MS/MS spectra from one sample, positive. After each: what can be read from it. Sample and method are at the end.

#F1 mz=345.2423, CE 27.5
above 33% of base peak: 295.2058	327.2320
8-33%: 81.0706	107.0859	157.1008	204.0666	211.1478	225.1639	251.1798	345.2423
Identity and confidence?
Composition C22H33O3+; not identified further.
Fragment ions: 345.2423 C22H33O3+ (precursor) | 327.2320 C22H31O2+ loss of H2O | 295.2058 C21H27O+ loss of CH6O2 | 251.1798 C19H23+ loss of C3H10O3 | 225.1639 C17H21+ loss of C5H12O3 | 211.1478 C16H19+ loss of C6H14O3 | 157.1008 C12H13+ loss of C10H20O3 | 107.0859 C8H11+ | 81.0706 C6H9+

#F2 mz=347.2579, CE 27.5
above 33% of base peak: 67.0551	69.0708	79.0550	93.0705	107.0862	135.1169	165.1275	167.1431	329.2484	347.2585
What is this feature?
Composition C22H35O3+; not identified further.
Fragment ions: 347.2585 C22H35O3+ (precursor) | 329.2484 C22H33O2+ loss of H2O | 167.1431 C11H19O+ loss of C11H16O2 | 165.1275 C11H17O+ loss of C11H18O2 | 135.1169 C10H15+ | 107.0862 C8H11+ | 93.0705 C7H9+ | 79.0550 C6H7+ | 69.0708 C5H9+ | 67.0551 C5H7+

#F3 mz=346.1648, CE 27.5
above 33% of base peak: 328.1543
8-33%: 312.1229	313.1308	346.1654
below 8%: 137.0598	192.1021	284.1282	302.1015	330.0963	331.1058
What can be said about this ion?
Likely formula C19H23NO5 ([M+H]+, ion C19H24NO5+).
Possible structures for C19H23NO5 [M+H]+ (probability): COc1ccc(C(O)C2c3cc(O)c(OC)cc3CCN2C)cc1O (in silico) (11%) | other (89%)
Fragment ions: 346.1654 C19H24NO5+ (precursor) | 328.1543 C19H22NO4+ loss of H2O | 313.1308 C18H19NO4+• | 312.1229 C18H18NO4+ loss of CH6O | 284.1282 C17H18NO3+ loss of C2H6O2

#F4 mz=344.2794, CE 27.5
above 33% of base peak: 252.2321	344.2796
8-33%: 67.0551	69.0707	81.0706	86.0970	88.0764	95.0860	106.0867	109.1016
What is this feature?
The ion is best explained as C19H38NO4+.
Fragment ions: 344.2796 C19H38NO4+ (precursor) | 252.2321 C16H30NO+ loss of C3H8O3 | 109.1016 C8H13+ | 106.0867 C4H12NO2+ | 95.0860 C7H11+ | 88.0764 C4H10NO+ | 86.0970 C5H12N+ | 81.0706 C6H9+ | 69.0707 C5H9+ | 67.0551 C5H7+

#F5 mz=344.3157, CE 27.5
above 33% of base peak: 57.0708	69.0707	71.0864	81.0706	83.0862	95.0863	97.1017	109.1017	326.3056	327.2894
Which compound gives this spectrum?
Composition C20H42NO3+; not identified further.
Fragment ions: 327.2894 C20H39O3+ loss of NH3 | 326.3056 C20H40NO2+ loss of H2O | 109.1017 C8H13+ | 97.1017 C7H13+ | 95.0863 C7H11+ | 83.0862 C6H11+ | 81.0706 C6H9+ | 71.0864 C5H11+ | 69.0707 C5H9+ | 57.0708 C4H9+

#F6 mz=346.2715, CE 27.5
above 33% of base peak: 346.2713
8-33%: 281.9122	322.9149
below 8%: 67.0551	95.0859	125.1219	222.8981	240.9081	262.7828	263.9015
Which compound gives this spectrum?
No confident match or formula.

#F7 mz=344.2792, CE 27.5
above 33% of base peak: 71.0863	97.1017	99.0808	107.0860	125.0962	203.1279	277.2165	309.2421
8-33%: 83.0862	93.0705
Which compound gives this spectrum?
Composition C19H38NO4+; not identified further. Likely class: Fatty Acyls.
Fragment ions: 309.2421 C19H33O3+ loss of H2O + NH3 | 277.2165 C18H29O2+ loss of CH9NO2 | 203.1279 C10H19O4+ loss of C9H19N | 125.0962 C8H13O+ | 107.0860 C8H11+ | 99.0808 C6H11O+ | 97.1017 C7H13+ | 93.0705 C7H9+ | 83.0862 C6H11+ | 71.0863 C5H11+

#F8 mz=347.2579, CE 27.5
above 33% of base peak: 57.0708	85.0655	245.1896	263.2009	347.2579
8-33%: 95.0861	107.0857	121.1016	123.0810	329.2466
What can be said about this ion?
Composition C22H35O3+; not identified further.
Fragment ions: 347.2579 C22H35O3+ (precursor) | 329.2466 C22H33O2+ loss of H2O | 263.2009 C17H27O2+ loss of C5H8O | 245.1896 C17H25O+ loss of C5H10O2 | 123.0810 C8H11O+ | 121.1016 C9H13+ | 107.0857 C8H11+ | 95.0861 C7H11+ | 85.0655 C5H9O+ | 57.0708 C4H9+

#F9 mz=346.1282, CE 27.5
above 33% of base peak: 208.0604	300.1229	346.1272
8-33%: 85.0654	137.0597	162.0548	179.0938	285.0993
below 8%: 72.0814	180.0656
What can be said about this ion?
Likely formula C18H19NO6 ([M+H]+, ion C18H20NO6+).
Possible structures for C18H19NO6 [M+H]+ (probability): COc1ccc(C2NC(C(=O)O)Cc3cc(O)c(O)cc32)cc1OC (11%) | COc1ccc(CC2NC(C(=O)O)Cc3cc(O)c(O)cc32)cc1O (4%) | other (85%)
Fragment ions: 346.1272 C18H20NO6+ (precursor) | 300.1229 C17H18NO4+ loss of CH2O2 | 285.0993 C16H15NO4+• | 208.0604 C10H10NO4+ loss of C8H10O2 | 180.0656 C9H10NO3+ loss of C9H10O3 | 179.0938 C10H13NO2+• | 162.0548 C9H8NO2+ loss of C9H12O4 | 137.0597 C8H9O2+ | 85.0654 C5H9O+ | 72.0814 C4H10N+

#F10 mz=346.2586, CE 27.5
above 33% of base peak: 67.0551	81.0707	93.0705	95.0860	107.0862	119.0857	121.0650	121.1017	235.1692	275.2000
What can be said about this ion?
Composition C18H36NO5+; not identified further.
Fragment ions: 275.2000 C18H27O2+ loss of H9NO3 | 235.1692 C15H23O2+ loss of C3H13NO3 | 121.1017 C9H13+ | 121.0650 C8H9O+ | 119.0857 C9H11+ | 107.0862 C8H11+ | 95.0860 C7H11+ | 93.0705 C7H9+ | 81.0707 C6H9+ | 67.0551 C5H7+

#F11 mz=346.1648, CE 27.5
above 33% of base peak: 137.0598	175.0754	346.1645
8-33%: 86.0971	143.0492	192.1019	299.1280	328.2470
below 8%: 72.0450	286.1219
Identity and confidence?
Likely formula C19H23NO5 ([M+H]+, ion C19H24NO5+). Likely class: Isoquinolines and derivatives.
Possible structures for C19H23NO5 [M+H]+ (probability): Reticuline N-oxide, COc1ccc(CC2c3cc(O)c(OC)cc3CC[N+]2(C)[O-])cc1O (17%) | COc1cc(CC2c3cc(O)c(OC)cc3CC[N+]2(C)[O-])ccc1O (in silico) (3%) | other (80%)
Fragment ions: 346.1645 C19H24NO5+ (precursor) | 299.1280 C18H19O4+ loss of CH5NO | 192.1019 C11H14NO2+ loss of C8H10O3 | 175.0754 C11H11O2+ loss of C8H13NO3 | 143.0492 C10H7O+ | 137.0598 C8H9O2+ | 86.0971 C5H12N+ | 72.0450 C3H6NO+

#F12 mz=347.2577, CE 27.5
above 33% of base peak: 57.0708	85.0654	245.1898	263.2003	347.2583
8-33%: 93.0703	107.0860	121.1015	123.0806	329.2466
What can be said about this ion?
Composition C22H35O3+; not identified further.
Fragment ions: 347.2583 C22H35O3+ (precursor) | 329.2466 C22H33O2+ loss of H2O | 263.2003 C17H27O2+ loss of C5H8O | 245.1898 C17H25O+ loss of C5H10O2 | 123.0806 C8H11O+ | 121.1015 C9H13+ | 107.0860 C8H11+ | 93.0703 C7H9+ | 85.0654 C5H9O+ | 57.0708 C4H9+

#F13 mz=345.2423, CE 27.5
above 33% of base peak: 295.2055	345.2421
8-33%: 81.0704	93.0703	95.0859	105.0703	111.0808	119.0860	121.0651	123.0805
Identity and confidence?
Composition C22H33O3+; not identified further.
Fragment ions: 345.2421 C22H33O3+ (precursor) | 295.2055 C21H27O+ loss of CH6O2 | 123.0805 C8H11O+ | 121.0651 C8H9O+ | 119.0860 C9H11+ | 111.0808 C7H11O+ | 105.0703 C8H9+ | 95.0859 C7H11+ | 93.0703 C7H9+ | 81.0704 C6H9+

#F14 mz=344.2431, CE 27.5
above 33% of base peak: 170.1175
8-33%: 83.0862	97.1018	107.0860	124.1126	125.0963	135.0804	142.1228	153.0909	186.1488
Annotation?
Composition C18H34NO5+; not identified further.
Fragment ions: 186.1488 C10H20NO2+ loss of C8H14O3 | 170.1175 C9H16NO2+ loss of C9H18O3 | 153.0909 C9H13O2+ loss of C9H21NO3 | 142.1228 C8H16NO+ | 135.0804 C9H11O+ | 125.0963 C8H13O+ | 124.1126 C8H14N+ | 107.0860 C8H11+ | 97.1018 C7H13+ | 83.0862 C6H11+

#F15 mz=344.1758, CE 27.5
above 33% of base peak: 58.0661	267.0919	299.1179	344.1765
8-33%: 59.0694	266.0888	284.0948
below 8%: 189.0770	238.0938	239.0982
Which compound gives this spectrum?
Unassigned.

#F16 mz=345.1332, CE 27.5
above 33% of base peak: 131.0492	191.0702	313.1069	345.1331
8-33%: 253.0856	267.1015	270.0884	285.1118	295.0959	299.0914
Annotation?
Composition C19H21O6+; not identified further.
Fragment ions: 345.1331 C19H21O6+ (precursor) | 313.1069 C18H17O5+ loss of CH4O | 299.0914 C17H15O5+ loss of C2H6O | 295.0959 C18H15O4+ loss of CH6O2 | 285.1118 C17H17O4+ loss of C2H4O2 | 270.0884 C16H14O4+• | 267.1015 C17H15O3+ loss of C2H6O3 | 253.0856 C16H13O3+ loss of C3H8O3 | 191.0702 C11H11O3+ loss of C8H10O3 | 131.0492 C9H7O+

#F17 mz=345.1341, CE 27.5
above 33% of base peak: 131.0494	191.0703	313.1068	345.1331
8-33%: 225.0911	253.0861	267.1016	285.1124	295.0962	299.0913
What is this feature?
Composition C19H21O6+; not identified further.
Fragment ions: 345.1331 C19H21O6+ (precursor) | 313.1068 C18H17O5+ loss of CH4O | 299.0913 C17H15O5+ loss of C2H6O | 295.0962 C18H15O4+ loss of CH6O2 | 285.1124 C17H17O4+ loss of C2H4O2 | 267.1016 C17H15O3+ loss of C2H6O3 | 253.0861 C16H13O3+ loss of C3H8O3 | 225.0911 C15H13O2+ loss of C4H8O4 | 191.0703 C11H11O3+ loss of C8H10O3 | 131.0494 C9H7O+

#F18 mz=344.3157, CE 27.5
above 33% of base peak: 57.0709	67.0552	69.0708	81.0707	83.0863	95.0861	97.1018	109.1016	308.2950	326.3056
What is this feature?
Composition C20H42NO3+; not identified further.
Fragment ions: 326.3056 C20H40NO2+ loss of H2O | 308.2950 C20H38NO+ loss of 2 H2O | 109.1016 C8H13+ | 97.1018 C7H13+ | 95.0861 C7H11+ | 83.0863 C6H11+ | 81.0707 C6H9+ | 69.0708 C5H9+ | 67.0552 C5H7+ | 57.0709 C4H9+

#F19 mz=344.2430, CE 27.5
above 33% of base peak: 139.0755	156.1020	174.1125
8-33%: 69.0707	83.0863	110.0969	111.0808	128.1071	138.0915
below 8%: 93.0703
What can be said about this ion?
Likely formula C18H33NO5 ([M+H]+, ion C18H34NO5+).
Fragment ions: 174.1125 C8H16NO3+ loss of C10H18O2 | 156.1020 C8H14NO2+ loss of C10H20O3 | 139.0755 C8H11O2+ | 138.0915 C8H12NO+ | 128.1071 C7H14NO+ | 111.0808 C7H11O+ | 110.0969 C7H12N+ | 93.0703 C7H9+ | 83.0863 C6H11+ | 69.0707 C5H9+

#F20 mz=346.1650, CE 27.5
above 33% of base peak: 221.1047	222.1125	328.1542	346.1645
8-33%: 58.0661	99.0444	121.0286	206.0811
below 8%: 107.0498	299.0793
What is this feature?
Likely formula C19H23NO5 ([M+H]+, ion C19H24NO5+).
Fragment ions: 346.1645 C19H24NO5+ (precursor) | 328.1542 C19H22NO4+ loss of H2O | 222.1125 C12H16NO3+ loss of C7H8O2 | 221.1047 C12H15NO3+• | 206.0811 C11H12NO3+ loss of C8H12O2 | 121.0286 C7H5O2+ | 107.0498 C7H7O+ | 99.0444 C5H7O2+ | 58.0661 C3H8N+

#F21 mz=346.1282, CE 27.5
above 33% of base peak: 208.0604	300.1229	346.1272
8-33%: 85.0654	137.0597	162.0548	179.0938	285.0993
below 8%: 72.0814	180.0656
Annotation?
Likely formula C18H19NO6 ([M+H]+, ion C18H20NO6+).
Possible structures for C18H19NO6 [M+H]+ (probability): COc1ccc(C2NC(C(=O)O)Cc3cc(O)c(O)cc32)cc1OC (11%) | COc1ccc(CC2NC(C(=O)O)Cc3cc(O)c(O)cc32)cc1O (4%) | other (85%)
Fragment ions: 346.1272 C18H20NO6+ (precursor) | 300.1229 C17H18NO4+ loss of CH2O2 | 285.0993 C16H15NO4+• | 208.0604 C10H10NO4+ loss of C8H10O2 | 180.0656 C9H10NO3+ loss of C9H10O3 | 179.0938 C10H13NO2+• | 162.0548 C9H8NO2+ loss of C9H12O4 | 137.0597 C8H9O2+ | 85.0654 C5H9O+ | 72.0814 C4H10N+

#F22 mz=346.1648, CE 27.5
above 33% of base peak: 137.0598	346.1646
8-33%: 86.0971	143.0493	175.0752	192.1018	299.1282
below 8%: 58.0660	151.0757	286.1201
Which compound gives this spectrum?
Likely formula C19H23NO5 ([M+H]+, ion C19H24NO5+).
Possible structures for C19H23NO5 [M+H]+ (probability): Reticuline N-oxide, COc1ccc(CC2c3cc(O)c(OC)cc3CC[N+]2(C)[O-])cc1O (17%) | COc1cc(CC2c3cc(O)c(OC)cc3CC[N+]2(C)[O-])ccc1O (in silico) (3%) | other (80%)
Fragment ions: 346.1646 C19H24NO5+ (precursor) | 299.1282 C18H19O4+ loss of CH5NO | 192.1018 C11H14NO2+ loss of C8H10O3 | 175.0752 C11H11O2+ loss of C8H13NO3 | 151.0757 C9H11O2+ loss of C10H13NO3 | 143.0493 C10H7O+ | 137.0598 C8H9O2+ | 86.0971 C5H12N+ | 58.0660 C3H8N+

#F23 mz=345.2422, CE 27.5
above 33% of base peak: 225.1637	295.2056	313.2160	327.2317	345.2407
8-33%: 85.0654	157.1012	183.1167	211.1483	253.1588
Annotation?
Composition C22H33O3+; not identified further.
Fragment ions: 345.2407 C22H33O3+ (precursor) | 327.2317 C22H31O2+ loss of H2O | 313.2160 C21H29O2+ loss of CH4O | 295.2056 C21H27O+ loss of CH6O2 | 225.1637 C17H21+ loss of C5H12O3 | 211.1483 C16H19+ loss of C6H14O3 | 183.1167 C14H15+ loss of C8H18O3 | 157.1012 C12H13+ loss of C10H20O3 | 85.0654 C5H9O+

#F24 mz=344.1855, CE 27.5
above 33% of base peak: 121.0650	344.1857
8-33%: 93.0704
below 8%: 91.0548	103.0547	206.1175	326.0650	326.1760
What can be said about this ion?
Composition C20H26NO4+; not identified further.
Fragment ions: 344.1857 C20H26NO4+ (precursor) | 121.0650 C8H9O+ | 93.0704 C7H9+

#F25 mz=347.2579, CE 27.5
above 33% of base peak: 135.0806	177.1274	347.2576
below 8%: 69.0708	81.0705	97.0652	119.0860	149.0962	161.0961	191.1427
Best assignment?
Composition C22H35O3+; not identified further.
Fragment ions: 347.2576 C22H35O3+ (precursor) | 177.1274 C12H17O+ loss of C10H18O2 | 161.0961 C11H13O+ loss of C11H22O2 | 149.0962 C10H13O+ loss of C12H22O2 | 135.0806 C9H11O+ | 97.0652 C6H9O+ | 81.0705 C6H9+ | 69.0708 C5H9+

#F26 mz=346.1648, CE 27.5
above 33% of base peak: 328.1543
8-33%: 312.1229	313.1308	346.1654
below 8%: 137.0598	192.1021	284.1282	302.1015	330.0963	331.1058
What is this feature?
Likely formula C19H23NO5 ([M+H]+, ion C19H24NO5+).
Possible structures for C19H23NO5 [M+H]+ (probability): COc1ccc(C(O)C2c3cc(O)c(OC)cc3CCN2C)cc1O (in silico) (11%) | other (89%)
Fragment ions: 346.1654 C19H24NO5+ (precursor) | 328.1543 C19H22NO4+ loss of H2O | 313.1308 C18H19NO4+• | 312.1229 C18H18NO4+ loss of CH6O | 284.1282 C17H18NO3+ loss of C2H6O2

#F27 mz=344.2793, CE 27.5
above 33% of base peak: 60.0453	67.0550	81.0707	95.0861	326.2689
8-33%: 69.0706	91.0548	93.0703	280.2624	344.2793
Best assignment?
Composition C19H38NO4+; not identified further.
Fragment ions: 344.2793 C19H38NO4+ (precursor) | 326.2689 C19H36NO3+ loss of H2O | 95.0861 C7H11+ | 93.0703 C7H9+ | 91.0548 C7H7+ | 81.0707 C6H9+ | 69.0706 C5H9+ | 67.0550 C5H7+ | 60.0453 C2H6NO+

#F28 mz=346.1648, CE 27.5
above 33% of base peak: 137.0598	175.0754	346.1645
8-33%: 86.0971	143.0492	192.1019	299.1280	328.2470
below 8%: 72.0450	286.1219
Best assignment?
Likely formula C19H23NO5 ([M+H]+, ion C19H24NO5+).
Possible structures for C19H23NO5 [M+H]+ (probability): Reticuline N-oxide, COc1ccc(CC2c3cc(O)c(OC)cc3CC[N+]2(C)[O-])cc1O (17%) | COc1cc(CC2c3cc(O)c(OC)cc3CC[N+]2(C)[O-])ccc1O (in silico) (3%) | other (80%)
Fragment ions: 346.1645 C19H24NO5+ (precursor) | 299.1280 C18H19O4+ loss of CH5NO | 192.1019 C11H14NO2+ loss of C8H10O3 | 175.0754 C11H11O2+ loss of C8H13NO3 | 143.0492 C10H7O+ | 137.0598 C8H9O2+ | 86.0971 C5H12N+ | 72.0450 C3H6NO+

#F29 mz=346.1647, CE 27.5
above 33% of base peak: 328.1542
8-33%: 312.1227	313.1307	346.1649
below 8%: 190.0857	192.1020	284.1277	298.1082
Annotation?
Likely formula C19H23NO5 ([M+H]+, ion C19H24NO5+). Likely class: Isoquinolines and derivatives.
Possible structures for C19H23NO5 [M+H]+ (probability): COc1ccc(C(O)C2c3cc(O)c(OC)cc3CCN2C)cc1O (in silico) (11%) | other (89%)
Fragment ions: 346.1649 C19H24NO5+ (precursor) | 328.1542 C19H22NO4+ loss of H2O | 313.1307 C18H19NO4+• | 312.1227 C18H18NO4+ loss of CH6O | 284.1277 C17H18NO3+ loss of C2H6O2

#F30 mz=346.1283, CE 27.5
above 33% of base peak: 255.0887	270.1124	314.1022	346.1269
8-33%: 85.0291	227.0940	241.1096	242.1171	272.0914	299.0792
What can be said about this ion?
Likely formula C18H19NO6 ([M+H]+, ion C18H20NO6+).
Fragment ions: 346.1269 C18H20NO6+ (precursor) | 314.1022 C17H16NO5+ loss of CH4O | 299.0792 C16H13NO5+• | 272.0914 C15H14NO4+ loss of C3H6O2 | 270.1124 C16H16NO3+ loss of C2H4O3 | 255.0887 C15H13NO3+• | 242.1171 C15H16NO2+ loss of C3H4O4 | 241.1096 C15H15NO2+• | 227.0940 C14H13NO2+• | 85.0291 C4H5O2+

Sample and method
Source given for the study: Coptis chinensis
Mass spectrometer: Q Exactive
Data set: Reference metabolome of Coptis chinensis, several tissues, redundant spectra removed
